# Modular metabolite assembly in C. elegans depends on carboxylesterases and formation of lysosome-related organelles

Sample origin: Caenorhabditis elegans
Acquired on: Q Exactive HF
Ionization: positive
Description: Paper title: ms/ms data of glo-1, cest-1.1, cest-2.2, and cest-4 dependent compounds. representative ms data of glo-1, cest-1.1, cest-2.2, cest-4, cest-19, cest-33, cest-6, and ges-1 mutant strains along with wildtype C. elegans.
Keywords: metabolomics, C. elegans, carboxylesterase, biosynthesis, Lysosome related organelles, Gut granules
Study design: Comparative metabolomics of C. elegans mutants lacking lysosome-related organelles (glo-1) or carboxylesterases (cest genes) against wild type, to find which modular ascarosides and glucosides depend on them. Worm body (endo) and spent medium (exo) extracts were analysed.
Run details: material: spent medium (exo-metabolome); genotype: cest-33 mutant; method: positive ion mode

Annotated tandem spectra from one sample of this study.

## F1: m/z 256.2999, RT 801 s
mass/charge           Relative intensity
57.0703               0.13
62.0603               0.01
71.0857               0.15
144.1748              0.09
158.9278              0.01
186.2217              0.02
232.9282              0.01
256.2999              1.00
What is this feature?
Composition C17H38N+; not identified further. Class: Organonitrogen compounds. Confidence 1.00.
Peak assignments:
  57.0703 C4H9+
  71.0857 C5H11+
  144.1748 C9H22N+
  186.2217 C12H28N+
  256.2999 C17H38N+ precursor

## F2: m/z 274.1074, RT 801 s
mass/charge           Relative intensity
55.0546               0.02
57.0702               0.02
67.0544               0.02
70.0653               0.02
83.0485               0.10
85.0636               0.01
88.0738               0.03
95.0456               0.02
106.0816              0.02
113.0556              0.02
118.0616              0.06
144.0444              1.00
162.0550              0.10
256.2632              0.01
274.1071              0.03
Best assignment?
Composition C15H16NO4+; not identified further. Class: Indoles and derivatives. Confidence 1.00.
Peak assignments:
  83.0485 C5H7O+
  144.0444 C9H6NO+
  162.0550 C9H8NO2+
  274.1071 C15H16NO4+ precursor

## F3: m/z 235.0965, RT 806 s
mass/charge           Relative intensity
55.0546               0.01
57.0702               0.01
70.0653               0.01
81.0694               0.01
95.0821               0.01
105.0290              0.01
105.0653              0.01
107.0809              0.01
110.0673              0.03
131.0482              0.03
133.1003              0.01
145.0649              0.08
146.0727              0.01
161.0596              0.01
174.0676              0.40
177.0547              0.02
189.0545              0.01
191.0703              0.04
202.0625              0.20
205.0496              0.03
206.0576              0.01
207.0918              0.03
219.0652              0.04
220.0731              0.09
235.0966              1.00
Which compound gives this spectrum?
Ion C13H15O4+, likely [M+H]+ of C13H14O4; structure open. Confidence 0.94.
Peak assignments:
  131.0482 C9H7O+
  145.0649 C10H9O+
  174.0676 C11H10O2+•
  191.0703 C11H11O3+
  202.0625 C12H10O3+•
  205.0496 C11H9O4+
  219.0652 C12H11O4+
  220.0731 C12H12O4+•
  235.0966 C13H15O4+ precursor

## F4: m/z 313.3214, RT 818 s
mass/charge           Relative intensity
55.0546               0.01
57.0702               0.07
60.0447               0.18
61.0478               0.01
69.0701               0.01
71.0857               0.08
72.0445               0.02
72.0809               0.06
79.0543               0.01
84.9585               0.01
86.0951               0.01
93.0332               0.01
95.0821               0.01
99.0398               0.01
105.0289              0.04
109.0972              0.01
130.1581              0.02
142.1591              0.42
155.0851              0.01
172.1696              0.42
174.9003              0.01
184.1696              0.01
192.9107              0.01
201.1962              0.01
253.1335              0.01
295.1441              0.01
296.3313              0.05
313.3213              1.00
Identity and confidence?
Ion C19H41N2O+, likely [M+H]+ of C19H40N2O; structure open. Confidence 0.93.
Chance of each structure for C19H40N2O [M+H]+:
  CCCCCCCCNCCC(=O)NCCCCCCCC (in silico), p=10%
  not listed, p=90%
Peak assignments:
  57.0702 C4H9+
  60.0447 C2H6NO+
  71.0857 C5H11+
  72.0445 C3H6NO+
  72.0809 C4H10N+
  130.1581 C8H20N+
  142.1591 C9H20N+
  172.1696 C10H22NO+
  313.3213 C19H41N2O+ precursor

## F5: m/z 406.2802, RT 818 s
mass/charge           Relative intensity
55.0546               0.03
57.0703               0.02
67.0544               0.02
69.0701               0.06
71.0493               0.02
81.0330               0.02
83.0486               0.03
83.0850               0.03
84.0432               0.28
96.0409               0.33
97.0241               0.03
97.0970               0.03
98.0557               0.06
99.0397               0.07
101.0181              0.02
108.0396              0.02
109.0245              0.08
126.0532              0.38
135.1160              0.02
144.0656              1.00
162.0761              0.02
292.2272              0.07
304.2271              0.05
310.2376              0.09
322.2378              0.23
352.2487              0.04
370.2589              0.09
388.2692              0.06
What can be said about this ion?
Ion C20H40NO7+, likely [M+H]+ of C20H39NO7; structure open. Confidence 0.97.
Chance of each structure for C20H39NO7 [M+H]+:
  CCCCCCCCCCCC(O)CC(=O)NC(C=O)C(O)C(O)C(O)CO, p=12%
  CCCCCCCCCCCC(O)CC(=O)NC1C(O)OC(CO)C(O)C1O (in silico), p=6%
  CCCCCCCCCCCCC(O)C(=O)NC(C=O)C(O)C(O)C(O)CO, p=4%
  not listed, p=78%
Peak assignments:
  69.0701 C5H9+
  84.0432 C4H6NO+
  144.0656 C6H10NO3+

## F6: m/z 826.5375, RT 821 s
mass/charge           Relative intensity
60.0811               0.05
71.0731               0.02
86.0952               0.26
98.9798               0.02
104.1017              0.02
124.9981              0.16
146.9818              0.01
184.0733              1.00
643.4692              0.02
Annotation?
Lipid: PC 40:10 (C48H76NO8P, [M+H]+).
Peak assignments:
  60.0811 C3H10N+
  86.0952 C5H12N+
  184.0733 C5H15NO4P+

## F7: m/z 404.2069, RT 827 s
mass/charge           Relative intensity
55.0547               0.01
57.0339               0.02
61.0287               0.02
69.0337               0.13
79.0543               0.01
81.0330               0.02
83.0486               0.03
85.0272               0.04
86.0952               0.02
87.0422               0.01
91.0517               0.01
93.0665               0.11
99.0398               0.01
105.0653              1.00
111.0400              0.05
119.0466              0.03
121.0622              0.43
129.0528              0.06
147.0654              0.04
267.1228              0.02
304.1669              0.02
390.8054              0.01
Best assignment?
Level 2: Prazobind | C23H27N5O3 | [M+H-H2O]+ | COc1cc2nc(N3CCN(C(=O)C4=CC5C=CC4CC5)CC3)nc(N)c2cc1OC.
Peak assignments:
  69.0337 C4H5O+
  105.0653 C3H9N2O2+
  121.0622 C6H7N3+•
  147.0654 C7H7N4+

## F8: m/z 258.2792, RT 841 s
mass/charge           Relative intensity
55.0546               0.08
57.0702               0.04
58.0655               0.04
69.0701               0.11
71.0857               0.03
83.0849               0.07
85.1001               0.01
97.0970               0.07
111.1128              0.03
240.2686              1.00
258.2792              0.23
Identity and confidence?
Ion C16H36NO+, likely [M+H]+ of C16H35NO; structure open. Confidence 0.98.
Chance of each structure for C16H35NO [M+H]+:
  1-aminohexadecan-2-ol, CCCCCCCCCCCCCCC(O)CN, p=22%
  CCCCCCCCCCCCC(O)CCCN (in silico), p=3%
  not listed, p=75%
Peak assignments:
  55.0546 C4H7+
  57.0702 C4H9+
  69.0701 C5H9+
  83.0849 C6H11+
  240.2686 C16H34N+
  258.2792 C16H36NO+ precursor

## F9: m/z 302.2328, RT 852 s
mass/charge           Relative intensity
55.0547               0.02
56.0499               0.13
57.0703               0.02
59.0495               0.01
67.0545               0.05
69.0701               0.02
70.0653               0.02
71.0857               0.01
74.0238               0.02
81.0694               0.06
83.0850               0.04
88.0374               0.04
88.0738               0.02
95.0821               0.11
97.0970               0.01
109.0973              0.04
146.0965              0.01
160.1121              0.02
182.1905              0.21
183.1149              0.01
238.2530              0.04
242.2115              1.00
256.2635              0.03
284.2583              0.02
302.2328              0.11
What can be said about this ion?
Ion C16H32NO4+, likely [M+H]+ of C16H31NO4; structure open. Confidence 0.99.
Peak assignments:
  56.0499 C3H6N+
  67.0545 C5H7+
  81.0694 C6H9+
  182.1905 C12H24N+
  242.2115 C14H28NO2+
  302.2328 C16H32NO4+ precursor

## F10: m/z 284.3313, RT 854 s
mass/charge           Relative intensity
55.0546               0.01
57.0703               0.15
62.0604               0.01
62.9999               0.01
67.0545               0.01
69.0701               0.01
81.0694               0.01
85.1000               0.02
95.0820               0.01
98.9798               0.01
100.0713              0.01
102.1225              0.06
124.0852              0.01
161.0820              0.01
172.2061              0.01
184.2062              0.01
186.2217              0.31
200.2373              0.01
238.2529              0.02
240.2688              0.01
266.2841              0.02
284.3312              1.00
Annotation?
Composition C19H42N+; not identified further. Class: Organonitrogen compounds. Confidence 1.00.
Peak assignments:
  57.0703 C4H9+
  85.1000 C6H13+
  186.2217 C12H28N+
  284.3312 C19H42N+ precursor

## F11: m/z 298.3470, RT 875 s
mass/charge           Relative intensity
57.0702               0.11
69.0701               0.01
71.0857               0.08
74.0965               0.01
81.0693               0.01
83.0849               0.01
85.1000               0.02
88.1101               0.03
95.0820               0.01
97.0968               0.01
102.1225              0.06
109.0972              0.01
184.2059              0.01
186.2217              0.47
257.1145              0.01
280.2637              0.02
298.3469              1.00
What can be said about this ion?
Composition C20H44N+; not identified further. Confidence 1.00.
Peak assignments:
  57.0702 C4H9+
  71.0857 C5H11+
  85.1000 C6H13+
  186.2217 C12H28N+
  298.3469 C20H44N+ precursor

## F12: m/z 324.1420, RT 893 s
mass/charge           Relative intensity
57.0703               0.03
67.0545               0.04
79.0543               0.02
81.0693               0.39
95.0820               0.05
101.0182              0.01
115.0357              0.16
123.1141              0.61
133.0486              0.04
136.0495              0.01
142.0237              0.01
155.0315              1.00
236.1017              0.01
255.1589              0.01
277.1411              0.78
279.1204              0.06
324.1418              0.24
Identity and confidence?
Ion C14H23NNaO6+, likely [M+Na]+ of C14H23NO6; structure open. Class: Fatty Acyls. Confidence 0.97.
Peak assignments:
  67.0545 C5H7+
  81.0693 C6H9+
  115.0357 C3H8NaO3+
  155.0315 C5H8NaO4+
  324.1418 C14H23NNaO6+ precursor

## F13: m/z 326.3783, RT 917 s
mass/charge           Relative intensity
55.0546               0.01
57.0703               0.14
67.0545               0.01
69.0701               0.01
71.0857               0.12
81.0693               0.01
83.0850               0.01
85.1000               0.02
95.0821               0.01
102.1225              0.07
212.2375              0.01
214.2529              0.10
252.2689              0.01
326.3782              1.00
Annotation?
Composition C22H48N+; not identified further. Confidence 0.99.
Peak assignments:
  55.0546 C4H7+
  57.0703 C4H9+
  69.0701 C5H9+
  71.0857 C5H11+
  83.0850 C6H11+
  85.1000 C6H13+
  212.2375 C14H30N+
  214.2529 C14H32N+
  326.3782 C22H48N+ precursor

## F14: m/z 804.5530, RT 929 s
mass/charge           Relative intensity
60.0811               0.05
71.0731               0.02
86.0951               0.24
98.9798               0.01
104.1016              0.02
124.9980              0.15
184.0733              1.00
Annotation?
[M+H]+ of PC 38:7, C46H78NO8P (rule-based lipid annotation).
Peak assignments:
  60.0811 C3H10N+
  86.0951 C5H12N+
  184.0733 C5H15NO4P+

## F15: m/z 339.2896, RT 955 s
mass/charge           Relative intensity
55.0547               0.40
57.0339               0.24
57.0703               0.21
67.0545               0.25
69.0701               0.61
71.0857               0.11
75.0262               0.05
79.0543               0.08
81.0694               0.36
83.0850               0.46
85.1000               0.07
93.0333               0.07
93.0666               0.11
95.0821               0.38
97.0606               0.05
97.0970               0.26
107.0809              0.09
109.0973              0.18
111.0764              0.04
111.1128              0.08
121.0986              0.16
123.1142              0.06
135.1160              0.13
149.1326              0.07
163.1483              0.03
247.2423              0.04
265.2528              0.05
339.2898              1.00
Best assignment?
Composition C21H39O3+; not identified further. Class: Glycerolipids. Confidence 1.00.
Peak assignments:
  55.0547 C4H7+
  57.0339 C3H5O+
  57.0703 C4H9+
  67.0545 C5H7+
  69.0701 C5H9+
  71.0857 C5H11+
  79.0543 C6H7+
  81.0694 C6H9+
  83.0850 C6H11+
  85.1000 C6H13+
  93.0333 C6H5O+
  135.1160 C10H15+
  149.1326 C11H17+
  163.1483 C12H19+
  339.2898 C21H39O3+ precursor

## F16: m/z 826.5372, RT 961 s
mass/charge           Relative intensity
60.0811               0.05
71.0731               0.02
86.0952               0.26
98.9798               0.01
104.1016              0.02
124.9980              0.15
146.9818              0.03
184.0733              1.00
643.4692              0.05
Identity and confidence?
Composition C46H78NNaO8P+; not identified further. Class: Glycerophospholipids. Another ion of the same compound would help confirm this. Confidence 0.95.
Peak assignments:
  60.0811 C3H10N+
  86.0952 C5H12N+

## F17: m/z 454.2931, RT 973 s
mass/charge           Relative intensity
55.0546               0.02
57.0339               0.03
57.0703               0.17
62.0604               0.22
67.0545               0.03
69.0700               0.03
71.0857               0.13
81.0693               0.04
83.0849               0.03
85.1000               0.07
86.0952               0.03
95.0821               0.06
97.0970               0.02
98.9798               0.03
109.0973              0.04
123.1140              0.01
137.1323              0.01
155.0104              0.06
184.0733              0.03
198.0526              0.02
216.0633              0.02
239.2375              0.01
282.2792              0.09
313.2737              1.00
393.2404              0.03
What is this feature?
Level 3: LPE 16:0 | C21H44NO7P | [M+H]+.
Peak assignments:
  57.0703 C4H9+
  62.0604 C2H8NO+
  71.0857 C5H11+
  81.0693 C6H9+
  85.1000 C6H13+
  155.0104 C3H8O5P+

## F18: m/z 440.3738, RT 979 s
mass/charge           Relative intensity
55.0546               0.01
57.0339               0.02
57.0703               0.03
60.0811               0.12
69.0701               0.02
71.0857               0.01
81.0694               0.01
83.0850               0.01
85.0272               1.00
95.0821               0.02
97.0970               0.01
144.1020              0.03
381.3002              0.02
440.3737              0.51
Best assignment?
CAR 19:1, C26H49NO4, [M+H]+; acylcarnitine by its class-specific fragments.
Peak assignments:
  60.0811 C3H10N+
  85.0272 C4H5O2+
  440.3737 C26H50NO4+ precursor

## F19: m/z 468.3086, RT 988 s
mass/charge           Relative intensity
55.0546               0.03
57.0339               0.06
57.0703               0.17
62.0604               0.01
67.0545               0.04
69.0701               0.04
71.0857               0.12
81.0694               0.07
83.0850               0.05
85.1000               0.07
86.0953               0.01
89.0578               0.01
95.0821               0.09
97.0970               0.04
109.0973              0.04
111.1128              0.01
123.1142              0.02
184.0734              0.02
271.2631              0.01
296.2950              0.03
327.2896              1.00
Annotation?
[M+H]+ of LPE 17:0, C22H46NO7P (rule-based lipid annotation).
Peak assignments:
  57.0339 C3H5O+
  57.0703 C4H9+
  69.0701 C5H9+
  71.0857 C5H11+
  81.0694 C6H9+
  83.0850 C6H11+
  85.1000 C6H13+

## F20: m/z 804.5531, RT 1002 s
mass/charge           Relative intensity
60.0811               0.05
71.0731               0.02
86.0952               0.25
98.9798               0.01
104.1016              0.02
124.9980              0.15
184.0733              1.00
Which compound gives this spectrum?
Lipid: PC 38:7 (C46H78NO8P, [M+H]+).
Peak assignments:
  60.0811 C3H10N+
  86.0952 C5H12N+
  184.0733 C5H15NO4P+
